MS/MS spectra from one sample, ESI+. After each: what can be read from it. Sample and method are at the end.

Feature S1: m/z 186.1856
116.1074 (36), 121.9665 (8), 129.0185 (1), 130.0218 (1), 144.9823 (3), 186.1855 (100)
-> Ion C11H24NO+, likely [M+H]+ of C11H23NO; structure open. Confidence 0.98. Eluted at 360 s.
Chance of each structure for C11H23NO [M+H]+: 4-methyl-N-(2-methylbutyl)pentanamide, CCC(C)CNC(=O)CCC(C)C, p=0.18; CCC(C)CNC(=O)C(C)C(C)C (in silico), p=0.07; N-[(2S)-2-methylbutyl]hexanamide, CCCCCC(=O)NCC(C)CC, p=0.03; none of these, p=0.72

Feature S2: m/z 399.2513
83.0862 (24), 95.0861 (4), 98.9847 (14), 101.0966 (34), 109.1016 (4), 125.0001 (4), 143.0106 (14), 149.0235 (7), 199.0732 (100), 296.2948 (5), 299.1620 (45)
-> Formula C18H39O7P, ion [M+H]+. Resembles Tri(butoxyethyl)phosphate (CCCCOCCOP(=O)(OCCOCCCC)OCCOCCCC) but not peak for peak; possibly an isomer. Class: Organic phosphoric acids and derivatives. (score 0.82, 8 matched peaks). Eluted at 361 s.

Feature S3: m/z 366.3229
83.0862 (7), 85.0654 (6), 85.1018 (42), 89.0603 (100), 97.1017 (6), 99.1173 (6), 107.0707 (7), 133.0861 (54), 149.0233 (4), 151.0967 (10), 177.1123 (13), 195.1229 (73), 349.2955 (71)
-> Peaks explained: 349.2955 C19H41O5+, 195.1229 C8H19O5+, 85.1018 C6H13+. Ion C19H44NO5+, likely [M+NH4]+ of C19H40O5; structure open. Likely class: Organooxygen compounds. Confidence 0.97. Eluted at 362 s.
Chance of each structure for C19H40O5 [M+NH4]+: 2-[2-[2-(2-undecoxyethoxy)ethoxy]ethoxy]ethanol, CCCCCCCCCCCOCCOCCOCCOCCO, p=0.49; none of these, p=0.51

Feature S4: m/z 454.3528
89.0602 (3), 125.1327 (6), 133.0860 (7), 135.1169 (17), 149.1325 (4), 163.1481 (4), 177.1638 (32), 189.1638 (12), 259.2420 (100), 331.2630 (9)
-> The ion is C26H48NO5+. Likely class: Prenol lipids. Confidence 0.96. Eluted at 364 s.

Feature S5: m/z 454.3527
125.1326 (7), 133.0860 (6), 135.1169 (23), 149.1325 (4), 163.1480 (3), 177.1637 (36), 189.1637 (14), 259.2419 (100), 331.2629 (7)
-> Peaks explained: 259.2419 C19H31+, 177.1637 C13H21+. The ion is C26H48NO5+. Likely class: Prenol lipids. Confidence 0.96. Eluted at 369 s.

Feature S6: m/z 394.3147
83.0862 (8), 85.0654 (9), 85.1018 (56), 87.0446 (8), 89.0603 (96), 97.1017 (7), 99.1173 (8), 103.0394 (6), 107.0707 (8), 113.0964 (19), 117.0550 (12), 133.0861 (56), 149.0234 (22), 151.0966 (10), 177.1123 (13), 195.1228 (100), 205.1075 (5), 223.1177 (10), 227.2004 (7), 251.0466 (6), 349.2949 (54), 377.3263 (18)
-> Fragment formulas: 195.1228 C8H19O5+, 89.0603 C4H9O2+. Ion C20H44NO6+, likely [M+NH4]+ of C20H40O6; structure open. Likely class: Carboxylic acids and derivatives. Confidence 0.90. Eluted at 373 s.
Chance of each structure for C20H40O6 [M+NH4]+: CCCCCCCCCCCOCCOCCOCCOCCOC=O (in silico), p=0.11; CCCCCCCCC=COCCOCCOCCOCCOCCO (in silico), p=0.03; none of these, p=0.86

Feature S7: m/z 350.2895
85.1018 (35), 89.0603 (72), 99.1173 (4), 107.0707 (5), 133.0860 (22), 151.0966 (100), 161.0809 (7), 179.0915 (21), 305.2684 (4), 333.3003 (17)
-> Assigned ions: 179.0915 C7H15O5+, 161.0809 C7H13O4+, 151.0966 C6H15O4+, 85.1018 C6H13+. Ion C18H40NO5+, likely [M+NH4]+ of C18H36O5; structure open. Confidence 0.98. Eluted at 378 s.
Chance of each structure for C18H36O5 [M+NH4]+: CCCCCCCCCCCOCCOCCOCCOC=O (in silico), p=0.15; none of these, p=0.85

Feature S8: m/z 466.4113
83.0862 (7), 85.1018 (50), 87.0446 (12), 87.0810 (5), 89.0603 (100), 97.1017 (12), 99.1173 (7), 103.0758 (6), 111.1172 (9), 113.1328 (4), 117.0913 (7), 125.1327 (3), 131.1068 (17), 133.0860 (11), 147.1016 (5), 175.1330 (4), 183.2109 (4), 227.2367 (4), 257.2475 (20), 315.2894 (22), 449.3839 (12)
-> Ion C25H56NO6+, likely [M+NH4]+ of C25H52O6; structure open. Likely class: Organooxygen compounds. Confidence 0.95. Eluted at 379 s.
Chance of each structure for C25H52O6 [M+NH4]+: CCCCCCCCCCCCOCCOCCOCC(C)OCC(C)OCC(C)O (in silico), p=0.11; CCCCCCCCCCCCOCC(C)OCC(C)OCC(C)OCCOCCO, p=0.06; none of these, p=0.83

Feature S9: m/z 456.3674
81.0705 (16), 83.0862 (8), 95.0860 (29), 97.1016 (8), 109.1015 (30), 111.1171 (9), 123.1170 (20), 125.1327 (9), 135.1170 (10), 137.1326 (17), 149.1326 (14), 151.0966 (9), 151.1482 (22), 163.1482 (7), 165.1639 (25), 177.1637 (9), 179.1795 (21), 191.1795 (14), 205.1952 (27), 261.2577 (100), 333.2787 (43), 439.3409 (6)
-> Main product ions: 261.2577 C19H33+, 205.1952 C15H25+, 109.1015 C8H13+, 95.0860 C7H11+. The ion is best explained as C26H50NO5+. Eluted at 379 s.

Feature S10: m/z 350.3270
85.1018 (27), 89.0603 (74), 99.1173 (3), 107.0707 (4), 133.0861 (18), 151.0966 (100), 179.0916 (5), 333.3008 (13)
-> Ion C19H44NO4+, likely [M+NH4]+ of C19H40O4; structure open. Likely class: Organooxygen compounds. Confidence 0.92. Eluted at 380 s.
Chance of each structure for C19H40O4 [M+NH4]+: 2-[2-(2-tridecoxyethoxy)ethoxy]ethanol, CCCCCCCCCCCCCOCCOCCOCCO, p=0.50; 2-[2-(2-tridecan-2-yloxyethoxy)ethoxy]ethanol, CCCCCCCCCCCC(C)OCCOCCOCCO, p=0.09; none of these, p=0.41

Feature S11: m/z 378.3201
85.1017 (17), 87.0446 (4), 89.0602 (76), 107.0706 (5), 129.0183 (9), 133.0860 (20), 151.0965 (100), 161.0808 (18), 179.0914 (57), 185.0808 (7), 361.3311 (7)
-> Ion C20H44NO5+, likely [M+NH4]+ of C20H40O5; structure open. Confidence 0.95. Eluted at 393 s.
Chance of each structure for C20H40O5 [M+NH4]+: CCCCCCCCCCCCCOCCOCCOCCOC=O (in silico), p=0.18; none of these, p=0.82

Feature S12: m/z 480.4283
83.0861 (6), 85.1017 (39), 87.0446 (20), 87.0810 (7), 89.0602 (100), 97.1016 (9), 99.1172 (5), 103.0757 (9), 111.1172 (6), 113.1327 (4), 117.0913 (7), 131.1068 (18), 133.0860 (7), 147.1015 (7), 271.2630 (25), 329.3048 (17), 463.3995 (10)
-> Ion C26H58NO6+, likely [M+NH4]+ of C26H54O6; structure open. Likely class: Organooxygen compounds. Confidence 0.94. Eluted at 394 s.
Chance of each structure for C26H54O6 [M+NH4]+: CCCCCCCCCCCCCOCC(C)OCC(C)OCC(C)OCCOCCO, p=0.44; none of these, p=0.56

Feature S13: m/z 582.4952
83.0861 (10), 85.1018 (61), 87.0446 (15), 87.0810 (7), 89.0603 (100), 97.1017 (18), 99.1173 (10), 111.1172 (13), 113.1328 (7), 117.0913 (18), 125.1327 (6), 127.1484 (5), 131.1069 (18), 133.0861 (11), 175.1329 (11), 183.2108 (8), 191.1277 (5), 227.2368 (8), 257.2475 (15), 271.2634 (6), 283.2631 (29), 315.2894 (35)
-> Ion C31H68NO8+, likely [M+NH4]+ of C31H64O8; structure open. Likely class: Organooxygen compounds. Confidence 0.92. Eluted at 403 s.

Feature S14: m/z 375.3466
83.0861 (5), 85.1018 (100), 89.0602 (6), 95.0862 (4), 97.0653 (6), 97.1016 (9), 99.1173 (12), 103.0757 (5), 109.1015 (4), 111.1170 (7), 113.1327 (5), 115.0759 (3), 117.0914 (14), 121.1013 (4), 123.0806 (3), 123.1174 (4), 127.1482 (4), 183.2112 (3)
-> Ion C22H47O4+, likely [M+H]+ of C22H46O4; structure open. Confidence 0.93. Eluted at 412 s.
Chance of each structure for C22H46O4 [M+H]+: 2-[2-(2-hexadecoxyethoxy)ethoxy]ethanol, CCCCCCCCCCCCCCCCOCCOCCOCCO, p=0.08; CCCCCCCCCCCCCOCC(C)OCC(C)OCC(C)O (in silico), p=0.05; none of these, p=0.87

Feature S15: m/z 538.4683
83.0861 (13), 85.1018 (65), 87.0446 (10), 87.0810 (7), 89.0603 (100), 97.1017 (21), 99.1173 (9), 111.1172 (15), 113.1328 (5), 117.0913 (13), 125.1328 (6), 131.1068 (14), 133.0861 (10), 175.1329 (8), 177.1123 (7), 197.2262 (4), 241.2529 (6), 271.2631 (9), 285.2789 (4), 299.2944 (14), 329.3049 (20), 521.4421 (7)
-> Main product ions: 131.1068 C7H15O2+, 117.0913 C6H13O2+, 111.1172 C8H15+, 97.1017 C7H13+, 85.1018 C6H13+, 83.0861 C6H11+. Ion C29H64NO7+, likely [M+NH4]+ of C29H60O7; structure open. Likely class: Organooxygen compounds. Confidence 0.95. Eluted at 415 s.

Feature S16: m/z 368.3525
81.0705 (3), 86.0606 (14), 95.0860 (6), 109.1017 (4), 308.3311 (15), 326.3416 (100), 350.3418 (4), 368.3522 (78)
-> Ion C23H46NO2+, likely [M+H]+ of C23H45NO2; structure open. Confidence 0.73. Eluted at 427 s.

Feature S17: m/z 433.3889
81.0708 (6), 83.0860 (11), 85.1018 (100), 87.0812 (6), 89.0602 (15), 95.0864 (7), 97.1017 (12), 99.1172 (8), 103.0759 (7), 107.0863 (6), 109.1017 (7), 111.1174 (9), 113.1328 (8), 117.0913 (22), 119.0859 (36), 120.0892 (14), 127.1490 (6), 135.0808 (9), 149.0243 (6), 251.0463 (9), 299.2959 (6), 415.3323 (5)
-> Ion C25H53O5+, likely [M+H]+ of C25H52O5; structure open. Likely class: Organooxygen compounds. Confidence 0.92. Eluted at 428 s.
Chance of each structure for C25H52O5 [M+H]+: CCCCCCCCCCCCCOCC(C)OCC(C)OCC(C)OCC(C)O (in silico), p=0.19; none of these, p=0.81

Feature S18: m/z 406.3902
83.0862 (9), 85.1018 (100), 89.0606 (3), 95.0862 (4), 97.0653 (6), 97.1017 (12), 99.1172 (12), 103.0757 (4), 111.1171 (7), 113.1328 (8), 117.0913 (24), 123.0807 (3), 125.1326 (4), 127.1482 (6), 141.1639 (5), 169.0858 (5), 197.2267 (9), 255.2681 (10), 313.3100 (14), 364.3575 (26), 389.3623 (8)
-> Ion C23H52NO4+, likely [M+NH4]+ of C23H48O4; structure open. Confidence 0.93. Eluted at 434 s.
Chance of each structure for C23H48O4 [M+NH4]+: CCCCCCCCCCCCCCOCC(C)OCC(C)OCC(C)O, p=0.23; 2-[2-(2-tetradecoxypropoxy)propoxy]propan-1-ol, CCCCCCCCCCCCCCOC(C)COC(C)COC(C)CO, p=0.03; none of these, p=0.74

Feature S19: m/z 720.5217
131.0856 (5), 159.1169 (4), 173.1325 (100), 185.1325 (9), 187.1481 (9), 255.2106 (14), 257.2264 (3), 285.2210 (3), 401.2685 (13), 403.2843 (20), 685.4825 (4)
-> Fragment formulas: 403.2843 C25H39O4+, 401.2685 C25H37O4+, 255.2106 C19H27+, 187.1481 C14H19+, 185.1325 C14H17+, 173.1325 C13H17+. Ion C45H70NO6+, likely [M+NH4]+ of C45H66O6; structure open. Likely class: Prenol lipids. Confidence 0.95. Eluted at 438 s.
Chance of each structure for C45H66O6 [M+NH4]+: CC(C)C1=CCC2C(=C1)CCC1C(C)(C(=O)OCC(CO)(CO)COC(=O)C3(C)CCCC4(C)c5ccc(C(C)C)cc5CCC34)CCCC21C (in silico), p=0.10; none of these, p=0.90

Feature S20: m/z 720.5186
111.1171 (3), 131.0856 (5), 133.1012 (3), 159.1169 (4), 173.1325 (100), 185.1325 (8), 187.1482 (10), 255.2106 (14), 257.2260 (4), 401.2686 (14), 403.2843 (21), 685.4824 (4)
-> Ion C45H70NO6+, likely [M+NH4]+ of C45H66O6; structure open. Likely class: Prenol lipids. Confidence 0.95. Eluted at 438 s.
Chance of each structure for C45H66O6 [M+NH4]+: CC(C)C1=CCC2C(=C1)CCC1C(C)(C(=O)OCC(CO)(CO)COC(=O)C3(C)CCCC4(C)c5ccc(C(C)C)cc5CCC34)CCCC21C (in silico), p=0.10; none of these, p=0.90

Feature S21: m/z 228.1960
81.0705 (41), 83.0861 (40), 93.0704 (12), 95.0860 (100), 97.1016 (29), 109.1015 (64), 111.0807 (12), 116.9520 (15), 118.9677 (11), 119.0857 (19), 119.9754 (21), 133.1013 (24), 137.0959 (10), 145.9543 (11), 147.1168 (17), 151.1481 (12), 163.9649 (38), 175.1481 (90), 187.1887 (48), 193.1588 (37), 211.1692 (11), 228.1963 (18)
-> Fragment formulas: 193.1588 C13H21O+, 175.1481 C13H19+, 109.1015 C8H13+, 95.0860 C7H11+, 83.0861 C6H11+, 81.0705 C6H9+. The ion is C13H26NO2+. Likely class: Fatty Acyls. Confidence 1.00. Eluted at 443 s.

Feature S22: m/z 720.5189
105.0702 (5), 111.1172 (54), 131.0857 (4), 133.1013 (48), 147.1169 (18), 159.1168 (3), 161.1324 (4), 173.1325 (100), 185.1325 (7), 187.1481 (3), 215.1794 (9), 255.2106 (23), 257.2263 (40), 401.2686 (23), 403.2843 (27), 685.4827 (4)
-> Assigned ions: 173.1325 C13H17+, 111.1172 C8H15+. Ion C45H70NO6+, likely [M+NH4]+ of C45H66O6; structure open. Likely class: Prenol lipids. Confidence 0.98. Eluted at 444 s.
Chance of each structure for C45H66O6 [M+NH4]+: CC(C)C1=CCC2C(=C1)CCC1C(C)(C(=O)OCC(CO)(CO)COC(=O)C3(C)CCCC4(C)c5ccc(C(C)C)cc5CCC34)CCCC21C (in silico), p=0.10; none of these, p=0.90

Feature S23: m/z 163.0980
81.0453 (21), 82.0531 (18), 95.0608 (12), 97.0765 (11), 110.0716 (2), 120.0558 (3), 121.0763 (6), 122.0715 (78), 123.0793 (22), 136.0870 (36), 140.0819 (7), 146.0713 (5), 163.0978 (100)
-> The ion is C8H11N4+. Confidence 1.00. Eluted at 450 s.

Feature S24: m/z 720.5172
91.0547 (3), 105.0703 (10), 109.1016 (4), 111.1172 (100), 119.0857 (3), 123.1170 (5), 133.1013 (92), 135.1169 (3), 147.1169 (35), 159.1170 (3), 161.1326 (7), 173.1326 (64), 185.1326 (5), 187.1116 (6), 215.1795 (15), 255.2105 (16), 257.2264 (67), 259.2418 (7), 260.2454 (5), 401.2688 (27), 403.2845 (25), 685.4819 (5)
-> Ion C45H70NO6+, likely [M+NH4]+ of C45H66O6; structure open. Likely class: Prenol lipids. Confidence 0.97. Eluted at 450 s.
Chance of each structure for C45H66O6 [M+NH4]+: CC(C)C1=CCC2C(=C1)CCC1C(C)(C(=O)OCC(CO)(CO)COC(=O)C3(C)CCCC4(C)c5ccc(C(C)C)cc5CCC34)CCCC21C (in silico), p=0.10; none of these, p=0.90

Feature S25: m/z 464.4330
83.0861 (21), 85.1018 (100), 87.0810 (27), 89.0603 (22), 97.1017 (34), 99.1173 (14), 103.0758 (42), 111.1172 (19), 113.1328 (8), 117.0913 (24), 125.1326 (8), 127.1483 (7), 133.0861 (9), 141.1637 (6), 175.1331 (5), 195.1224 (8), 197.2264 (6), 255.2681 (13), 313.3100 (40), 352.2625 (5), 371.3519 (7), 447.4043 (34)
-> Ion C26H58NO5+, likely [M+NH4]+ of C26H54O5; structure open. Likely class: Organooxygen compounds. Confidence 0.94. Eluted at 451 s.
Chance of each structure for C26H54O5 [M+NH4]+: CCCCCCCCCCCCCCOCC(C)OCC(C)OCC(C)OCC(C)O (in silico), p=0.19; none of these, p=0.81

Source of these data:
MS platform: Q Exactive
Study design: The design appears to include several culture groups (coded 1, 2 and C) with blanks and a pooled QC.
Run type: blank
Title: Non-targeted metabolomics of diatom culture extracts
